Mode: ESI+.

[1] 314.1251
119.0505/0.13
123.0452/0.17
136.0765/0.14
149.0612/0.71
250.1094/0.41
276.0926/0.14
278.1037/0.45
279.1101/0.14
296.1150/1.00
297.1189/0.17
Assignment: Ion C14H20NO7+, likely [M+H]+ of C14H19NO7; structure open. Likely class: Carboxylic acids and derivatives. Confidence 0.99. Elutes at 39 s.
Candidates for C14H19NO7 [M+H]+, with the chance of each: O=C(O)C(Cc1ccc(O)cc1)NCC1(O)OCC(O)C1O (in silico), p=13%; O=C(O)C(Cc1ccc(O)cc1)NCC(=O)C(O)C(O)CO (in silico), p=3%; none of these, p=84%
Peaks: 296.1150: C14H18NO6+; 279.1101: C14H17NO5+•; 278.1037: C14H16NO5+; 250.1094: C13H16NO4+; 149.0612: C9H9O2+; 136.0765: C8H10NO+; 123.0452: C7H7O2+; 119.0505: C8H7O+

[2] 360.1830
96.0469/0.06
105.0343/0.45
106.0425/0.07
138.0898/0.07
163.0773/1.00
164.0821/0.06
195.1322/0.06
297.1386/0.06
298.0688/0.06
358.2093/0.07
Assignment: Ion formula C20H26NO5+; adduct and structure open. Confidence 0.98. Elutes at 50 s.
Peaks: 163.0773: C10H11O2+; 105.0343: C7H5O+

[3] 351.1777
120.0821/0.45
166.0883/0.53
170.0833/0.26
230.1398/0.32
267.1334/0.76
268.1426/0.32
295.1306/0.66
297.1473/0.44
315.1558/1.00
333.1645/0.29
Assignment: Ion formula C14H27N2O8+; adduct and structure open. Confidence 0.91. Elutes at 56 s.
Peaks: 315.1558: C14H23N2O6+; 297.1473: C14H21N2O5+; 268.1426: C13H20N2O4+•; 230.1398: C11H20NO4+; 166.0883: C9H12NO2+; 120.0821: C8H10N+

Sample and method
Species: Homo sapiens
Instrument: maXis
Recent antibiotic use: <6 months
Clinical group: rotavirus vaccine non-responder
Material: stool
Extract: ethanol extraction
Project: CMI - UVA Fecal Metabolomics 10.11.2018
MassIVE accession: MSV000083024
